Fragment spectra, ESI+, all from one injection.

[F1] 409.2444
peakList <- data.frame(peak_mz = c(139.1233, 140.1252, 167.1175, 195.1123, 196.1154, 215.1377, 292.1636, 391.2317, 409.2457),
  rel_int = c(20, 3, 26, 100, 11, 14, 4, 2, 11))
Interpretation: C20H33N4O5+; most likely C20H32N4O5 as [M+H]+. No structure assigned. Class: Carboxylic acids and derivatives. Retention 2.5 min.
Ranked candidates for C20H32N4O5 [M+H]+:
- CC(C)C(NC(=O)C1CCCN1C(=O)C1CCCN1C(=O)C1CCCN1)C(=O)O (in silico) (0.07)
- CC(C)C(NC(=O)C1CCCN1C(=O)C1CCCN1)C(=O)N1CCCC1C(=O)O (in silico) (0.05)
- not listed (0.88)
Peak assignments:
- 409.2457 = precursor
- 292.1636 = C15H22N3O3+ (loss of C5H11NO2)
- 215.1377 = C10H19N2O3+ (loss of C10H14N2O2)
- 195.1123 = C10H15N2O2+
- 167.1175 = C9H15N2O+
- 139.1233 = C8H15N2+

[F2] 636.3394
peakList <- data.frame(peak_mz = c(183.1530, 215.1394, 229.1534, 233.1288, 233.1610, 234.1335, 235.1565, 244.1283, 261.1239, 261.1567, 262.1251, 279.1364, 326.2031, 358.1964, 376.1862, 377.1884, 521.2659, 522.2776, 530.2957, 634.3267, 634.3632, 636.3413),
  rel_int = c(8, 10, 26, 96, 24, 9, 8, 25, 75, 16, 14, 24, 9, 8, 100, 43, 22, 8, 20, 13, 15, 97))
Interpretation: C34H46N5O7+; most likely C34H45N5O7 as [M+H]+. No structure assigned. Retention 3.1 min.
Ranked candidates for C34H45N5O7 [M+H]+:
- CCC(C)C(NC(=O)C(N)Cc1ccccc1)C(=O)N1CCCC1C(=O)NC(Cc1ccc(O)cc1)C(=O)N1CCCC1C(=O)O (in silico) (0.12)
- CC(C)CC(NC(=O)C(N)Cc1ccccc1)C(=O)N1CCCC1C(=O)NC(Cc1ccc(O)cc1)C(=O)N1CCCC1C(=O)O (in silico) (0.03)
- not listed (0.85)
Peak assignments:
- 636.3413 = precursor
- 522.2776 = C33H36N3O3+ (loss of CH10N2O4)
- 521.2659 = C30H37N2O6+ (loss of C4H9N3O)
- 358.1964 = C16H28N3O6+
- 244.1283 = C10H18N3O4+
- 233.1610 = C9H21N4O3+
- 233.1288 = C13H17N2O2+
- 229.1534 = C11H21N2O3+
- 215.1394 = C10H19N2O3+

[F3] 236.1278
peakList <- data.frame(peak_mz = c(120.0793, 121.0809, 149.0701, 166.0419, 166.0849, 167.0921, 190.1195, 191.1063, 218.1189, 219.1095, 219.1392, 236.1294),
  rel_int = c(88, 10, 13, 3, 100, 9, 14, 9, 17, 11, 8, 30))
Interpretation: Best ion formula, uncertain: C13H18NO3+. Class: Carboxylic acids and derivatives. Retention 3.5 min.
Ranked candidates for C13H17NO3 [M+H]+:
- 2-(2-methylpropanoylamino)-3-phenylpropanoic acid, CC(C)C(=O)NC(Cc1ccccc1)C(=O)O (0.29)
- Phe-C4:0, CCCC(=O)NC(Cc1ccccc1)C(=O)O (0.16)
- not listed (0.55)
Peak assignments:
- 236.1294 = precursor
- 218.1189 = C13H16NO2+ (loss of H2O)
- 191.1063 = C12H15O2+ (loss of CH3NO)
- 166.0849 = C9H12NO2+ (loss of C4H6O)
- 120.0793 = C8H10N+ (loss of C5H8O3)

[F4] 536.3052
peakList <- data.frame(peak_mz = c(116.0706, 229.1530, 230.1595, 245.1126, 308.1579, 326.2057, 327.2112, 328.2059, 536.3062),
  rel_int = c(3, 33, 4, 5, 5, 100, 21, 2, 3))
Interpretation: C26H42N5O7+; most likely C26H41N5O7 as [M+H]+. No structure assigned. Class: Polypeptides. Retention 3.5 min.
Ranked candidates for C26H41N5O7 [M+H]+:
- CCC(C)C(NC(=O)C1CCCN1C(=O)C1CCCN1C(=O)C(NC(=O)C1CCC(=O)N1)C(C)C)C(=O)O (in silico) (0.10)
- CC(C)CC(NC(=O)C1CCCN1C(=O)C1CCCN1C(=O)C(NC(=O)C1CCC(=O)N1)C(C)C)C(=O)O (in silico) (0.06)
- not listed (0.84)
Peak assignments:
- 536.3062 = precursor
- 245.1126 = C10H17N2O5+
- 230.1595 = C9H20N5O2+
- 229.1530 = C11H21N2O3+

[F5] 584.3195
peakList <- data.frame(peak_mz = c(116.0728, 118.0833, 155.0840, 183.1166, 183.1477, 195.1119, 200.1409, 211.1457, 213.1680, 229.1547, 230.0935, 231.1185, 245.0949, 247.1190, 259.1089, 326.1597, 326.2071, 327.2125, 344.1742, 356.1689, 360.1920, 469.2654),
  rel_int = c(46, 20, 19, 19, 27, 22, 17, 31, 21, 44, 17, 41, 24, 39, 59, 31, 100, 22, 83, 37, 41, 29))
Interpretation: No annotation. Retention 4.0 min.

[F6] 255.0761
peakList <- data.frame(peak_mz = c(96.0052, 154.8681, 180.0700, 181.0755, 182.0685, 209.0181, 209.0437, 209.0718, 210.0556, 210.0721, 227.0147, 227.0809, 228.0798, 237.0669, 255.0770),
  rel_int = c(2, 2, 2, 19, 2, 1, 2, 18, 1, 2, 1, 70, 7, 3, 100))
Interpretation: C14H11N2O3+; most likely C14H10N2O3 as [M+H]+. No structure assigned. Retention 4.0 min.
Ranked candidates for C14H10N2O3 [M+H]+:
- 9H-Pyrido(3,4-b)indole-3-carboxylic acid, 1-acetyl-, CC(=O)c1nc(C(=O)O)cc2c1[nH]c1ccccc12 (0.15)
- O=C(O)c1cc2c([nH]c3ccccc32)c(C=CO)n1 (in silico) (0.10)
- not listed (0.75)
Peak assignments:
- 255.0770 = precursor
- 227.0809 = C13H11N2O2+ (loss of CO)
- 209.0718 = C13H9N2O+ (loss of CH2O2)
- 181.0755 = C12H9N2+ (loss of C2H2O3)

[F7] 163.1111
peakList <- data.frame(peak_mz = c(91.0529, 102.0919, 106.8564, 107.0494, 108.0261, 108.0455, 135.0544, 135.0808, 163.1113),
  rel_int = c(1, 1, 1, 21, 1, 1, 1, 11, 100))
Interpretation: Composition C11H15O+; not identified further. Retention 4.1 min.
Ranked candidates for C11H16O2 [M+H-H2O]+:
- 1-(4-ethoxyphenyl)propan-1-ol, CCOc1ccc(C(O)CC)cc1 (0.18)
- not listed (0.82)
Peak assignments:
- 163.1113 = precursor
- 135.0808 = C9H11O+ (loss of C2H4)
- 107.0494 = C7H7O+ (loss of C4H8)

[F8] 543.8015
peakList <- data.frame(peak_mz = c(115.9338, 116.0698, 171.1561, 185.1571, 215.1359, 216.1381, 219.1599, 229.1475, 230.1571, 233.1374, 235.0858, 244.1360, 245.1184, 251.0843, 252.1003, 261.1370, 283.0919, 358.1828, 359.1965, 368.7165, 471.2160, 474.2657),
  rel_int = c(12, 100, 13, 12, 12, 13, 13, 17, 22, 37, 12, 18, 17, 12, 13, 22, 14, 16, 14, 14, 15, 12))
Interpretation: Not annotated. Retention 4.2 min.

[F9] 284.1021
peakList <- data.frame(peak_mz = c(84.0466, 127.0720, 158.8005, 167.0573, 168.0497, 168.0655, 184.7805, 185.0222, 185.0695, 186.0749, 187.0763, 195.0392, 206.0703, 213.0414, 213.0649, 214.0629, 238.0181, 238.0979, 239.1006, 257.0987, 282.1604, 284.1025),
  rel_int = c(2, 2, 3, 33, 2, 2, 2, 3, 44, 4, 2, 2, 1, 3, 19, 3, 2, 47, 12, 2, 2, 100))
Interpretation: C15H14N3O3+; most likely C15H13N3O3 as [M+H]+. No structure assigned. Retention 4.3 min.
Ranked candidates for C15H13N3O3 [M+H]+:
- 2-(9H-pyrido[3,4-b]indole-3-carbonylamino)propanoic acid, CC(NC(=O)c1cc2c(cn1)[nH]c1ccccc12)C(=O)O (0.29)
- CC(NC(=O)c1nccc2c1[nH]c1ccccc12)C(=O)O (in silico) (0.15)
- not listed (0.56)
Peak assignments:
- 284.1025 = precursor
- 238.0979 = C14H12N3O+ (loss of CH2O2)
- 213.0649 = C12H9N2O2+ (loss of C3H5NO)
- 185.0695 = C11H9N2O+ (loss of C4H5NO2)
- 168.0655 = C8H10NO3+ (loss of C7H4N2)

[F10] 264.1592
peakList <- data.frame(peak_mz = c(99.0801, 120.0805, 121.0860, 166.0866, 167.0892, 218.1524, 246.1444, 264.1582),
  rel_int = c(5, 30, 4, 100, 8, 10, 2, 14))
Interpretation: Phe-C6:0, C15H21NO3, [M+H]+, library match (level 2). SMILES CCCCCC(=O)NC(Cc1ccccc1)C(=O)O. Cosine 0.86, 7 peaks. Retention 4.3 min.
Peak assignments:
- 264.1582 = precursor
- 218.1524 = C14H20NO+ (loss of CH2O2)
- 166.0866 = C9H12NO2+ (piece *NC(Cc1ccccc1)C(=O)O)
- 120.0805 = C8H10N+ phenylalanine immonium
- 99.0801 = C6H11O+ (piece *C(=O)CCCCC)

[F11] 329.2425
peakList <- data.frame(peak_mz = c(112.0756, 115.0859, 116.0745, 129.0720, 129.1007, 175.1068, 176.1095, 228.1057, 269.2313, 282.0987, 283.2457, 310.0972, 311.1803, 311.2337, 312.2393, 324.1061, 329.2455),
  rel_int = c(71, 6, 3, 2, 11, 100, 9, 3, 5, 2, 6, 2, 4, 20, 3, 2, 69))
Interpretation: C17H33N2O4+; most likely C17H32N2O4 as [M+H]+. No structure assigned. Retention 4.4 min.
Ranked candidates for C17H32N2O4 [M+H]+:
- CCCCCCCCCC(=O)NC(CCCNC(C)=O)C(=O)O (in silico) (0.13)
- CCCCCCCCCC(=O)NCCCC(NC(C)=O)C(=O)O (in silico) (0.10)
- not listed (0.77)
Peak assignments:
- 329.2455 = precursor
- 311.2337 = C17H31N2O3+ (loss of H2O)
- 175.1068 = C7H15N2O3+ (loss of C10H18O)
- 129.1007 = C6H13N2O+
- 115.0859 = C5H11N2O+
- 112.0756 = C6H10NO+

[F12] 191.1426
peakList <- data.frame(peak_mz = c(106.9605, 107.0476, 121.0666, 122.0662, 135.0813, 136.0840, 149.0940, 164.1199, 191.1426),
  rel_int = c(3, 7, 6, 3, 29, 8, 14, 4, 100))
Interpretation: Composition C13H19O+; not identified further. Retention 5.0 min.
Peak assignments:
- 191.1426 = precursor
- 149.0940 = C10H13O+ (loss of C3H6)
- 135.0813 = C9H11O+ (loss of C4H8)
- 107.0476 = C7H7O+ (loss of C6H12)

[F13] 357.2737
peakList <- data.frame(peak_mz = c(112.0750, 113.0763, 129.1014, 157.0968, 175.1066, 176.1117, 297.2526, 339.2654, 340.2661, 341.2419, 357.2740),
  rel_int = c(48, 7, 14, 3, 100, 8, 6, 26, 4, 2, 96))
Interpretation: C19H37N2O4+; most likely C19H36N2O4 as [M+H]+. No structure assigned. Class: Carboxylic acids and derivatives. Retention 5.1 min.
Ranked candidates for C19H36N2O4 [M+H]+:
- CCCCCCCCCCCC(=O)NC(CCCNC(C)=O)C(=O)O (in silico) (0.09)
- CCCCCCCCCCCC(=O)NCCCC(NC(C)=O)C(=O)O (in silico) (0.09)
- not listed (0.82)
Peak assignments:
- 357.2740 = precursor
- 339.2654 = C19H35N2O3+ (loss of H2O)
- 297.2526 = C17H33N2O2+ (loss of C2H4O2)
- 175.1066 = C7H15N2O3+ (loss of C12H22O)
- 129.1014 = C6H13N2O+
- 112.0750 = C6H10NO+

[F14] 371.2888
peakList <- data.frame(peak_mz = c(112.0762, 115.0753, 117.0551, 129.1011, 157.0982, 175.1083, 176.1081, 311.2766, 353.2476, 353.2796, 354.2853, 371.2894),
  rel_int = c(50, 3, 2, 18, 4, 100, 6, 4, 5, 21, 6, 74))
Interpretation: C20H39N2O4+; most likely C20H38N2O4 as [M+H]+. No structure assigned. Class: Carboxylic acids and derivatives. Retention 5.4 min.
Ranked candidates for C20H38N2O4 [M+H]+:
- CCCCCCCCCCCCC(=O)NC(CCCNC(C)=O)C(=O)O (in silico) (0.05)
- CCCCCCCCCCCCC(=O)NCCCC(NC(C)=O)C(=O)O (in silico) (0.05)
- 2-acetamido-6-(dodecanoylamino)hexanoic acid, CCCCCCCCCCCC(=O)NCCCCC(NC(C)=O)C(=O)O (0.03)
- not listed (0.87)
Peak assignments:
- 371.2894 = precursor
- 353.2796 = C20H37N2O3+ (loss of H2O)
- 176.1081 = C11H14NO+ (loss of C9H25NO3)
- 175.1083 = C7H15N2O3+ (loss of C13H24O)
- 129.1011 = C6H13N2O+
- 112.0762 = C6H10NO+

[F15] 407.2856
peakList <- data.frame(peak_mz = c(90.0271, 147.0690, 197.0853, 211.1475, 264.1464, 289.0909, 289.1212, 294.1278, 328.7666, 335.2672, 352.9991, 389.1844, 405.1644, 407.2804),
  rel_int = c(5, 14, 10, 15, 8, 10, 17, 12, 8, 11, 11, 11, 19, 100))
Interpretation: No annotation. Retention 5.7 min.

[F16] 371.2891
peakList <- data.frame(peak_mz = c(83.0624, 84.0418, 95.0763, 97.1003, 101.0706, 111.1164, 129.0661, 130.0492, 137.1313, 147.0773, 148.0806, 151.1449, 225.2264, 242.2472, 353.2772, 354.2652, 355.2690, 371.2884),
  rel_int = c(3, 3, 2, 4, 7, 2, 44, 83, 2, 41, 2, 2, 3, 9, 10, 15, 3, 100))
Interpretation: C20H39N2O4+; most likely C20H38N2O4 as [M+H]+. No structure assigned. Class: Carboxylic acids and derivatives. Retention 5.8 min.
Ranked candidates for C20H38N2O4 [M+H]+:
- 5-amino-5-oxo-2-(pentadecanoylamino)pentanoic acid, CCCCCCCCCCCCCCC(=O)NC(CCC(N)=O)C(=O)O (in silico) (0.09)
- not listed (0.91)
Peak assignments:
- 371.2884 = precursor
- 354.2652 = C20H36NO4+ (loss of NH3)
- 353.2772 = C20H37N2O3+ (loss of H2O)
- 242.2472 = C15H32NO+ (loss of C5H7NO3)
- 147.0773 = C5H11N2O3+
- 130.0492 = C5H8NO3+
- 129.0661 = C5H9N2O2+
- 101.0706 = C4H9N2O+
- 97.1003 = C7H13+

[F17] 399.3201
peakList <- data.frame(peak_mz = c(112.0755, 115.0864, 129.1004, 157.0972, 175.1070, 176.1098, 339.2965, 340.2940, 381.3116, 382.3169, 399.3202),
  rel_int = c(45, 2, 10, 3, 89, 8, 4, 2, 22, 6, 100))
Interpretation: C22H43N2O4+; most likely C22H42N2O4 as [M+H]+. No structure assigned. Retention 6.0 min.
Ranked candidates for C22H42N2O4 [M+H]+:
- CCCCCCCCCCCCCCC(=O)NC(CCCNC(C)=O)C(=O)O (in silico) (0.15)
- CCCCCCCCCCCCCCC(=O)NCCCC(NC(C)=O)C(=O)O (in silico) (0.05)
- not listed (0.80)
Peak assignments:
- 399.3202 = precursor
- 381.3116 = C22H41N2O3+ (loss of H2O)
- 339.2965 = C20H39N2O2+ (loss of C2H4O2)
- 175.1070 = C7H15N2O3+
- 129.1004 = C6H13N2O+
- 112.0755 = C6H10NO+

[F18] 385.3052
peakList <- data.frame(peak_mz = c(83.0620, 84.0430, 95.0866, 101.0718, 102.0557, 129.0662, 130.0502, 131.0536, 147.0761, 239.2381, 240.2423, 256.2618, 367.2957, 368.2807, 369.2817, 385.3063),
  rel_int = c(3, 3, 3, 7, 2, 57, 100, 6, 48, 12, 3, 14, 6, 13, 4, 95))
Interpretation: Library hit: Gln-C16:0; C21H40N2O4; [M+H]+; CCCCCCCCCCCCCCCC(=O)NC(CCC(N)=O)C(=O)O. Chain, branch and double-bond positions are not determined. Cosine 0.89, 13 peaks. Retention 6.2 min.
Peak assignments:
- 385.3063 = precursor
- 256.2618 = C16H34NO+ (loss of C5H7NO3)
- 239.2381 = C16H31O+ (loss of C5H10N2O3)
- 147.0761 = C5H11N2O3+
- 130.0502 = C5H8NO3+
- 129.0662 = C5H9N2O2+
- 102.0557 = C4H8NO2+
- 101.0718 = C4H9N2O+
- 95.0866 = C7H11+
- 84.0430 = C4H6NO+
- 83.0620 = C4H7N2+

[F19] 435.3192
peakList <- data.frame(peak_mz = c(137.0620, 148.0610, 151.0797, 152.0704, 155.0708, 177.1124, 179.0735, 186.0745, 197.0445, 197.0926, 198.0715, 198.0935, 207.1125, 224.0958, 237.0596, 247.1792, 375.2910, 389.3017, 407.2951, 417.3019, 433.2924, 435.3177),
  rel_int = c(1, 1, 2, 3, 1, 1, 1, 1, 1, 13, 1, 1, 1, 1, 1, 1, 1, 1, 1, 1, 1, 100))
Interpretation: C23H44N2NaO4+; most likely C23H44N2O4 as [M+Na]+. No structure assigned. This ion alone may not settle the call. Retention 6.4 min.
Peak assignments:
- 435.3177 = precursor
- 247.1792 = C13H24N2NaO+ (loss of C10H20O3)
- 198.0715 = C7H13NNaO4+
- 155.0708 = C8H11O3+
- 152.0704 = C8H10NO2+
- 148.0610 = C5H10NO4+

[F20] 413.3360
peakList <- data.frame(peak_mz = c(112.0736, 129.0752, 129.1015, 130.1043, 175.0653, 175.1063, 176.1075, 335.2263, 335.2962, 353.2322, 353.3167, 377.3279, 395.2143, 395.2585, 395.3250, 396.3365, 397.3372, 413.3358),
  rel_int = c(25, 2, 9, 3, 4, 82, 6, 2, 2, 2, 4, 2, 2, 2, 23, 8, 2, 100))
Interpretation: C23H45N2O4+; most likely C23H44N2O4 as [M+H]+. No structure assigned. Class: Carboxylic acids and derivatives. Retention 6.4 min.
Ranked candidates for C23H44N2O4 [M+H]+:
- CCCCCCCCCCCCCCCC(=O)NC(CCCNC(C)=O)C(=O)O (in silico) (0.18)
- CCCCCCCCCCCCCCCC(=O)NCCCC(NC(C)=O)C(=O)O (0.12)
- not listed (0.70)
Peak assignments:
- 413.3358 = precursor
- 395.3250 = C23H43N2O3+ (loss of H2O)
- 353.3167 = C21H41N2O2+ (loss of C2H4O2)
- 175.1063 = C7H15N2O3+
- 129.1015 = C6H13N2O+

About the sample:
Source: Staphylococcus epidermidis
Acquired on: maXis
Study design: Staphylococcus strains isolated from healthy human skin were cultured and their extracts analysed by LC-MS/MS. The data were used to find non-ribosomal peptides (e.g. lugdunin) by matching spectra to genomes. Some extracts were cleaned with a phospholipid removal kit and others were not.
This injection: extract: methanol; medium: Tryptic Soy Broth; setting: healthy human skin isolate; material: bacterial culture supernatant extract
Study: Staphylococcus healthy skin isolates
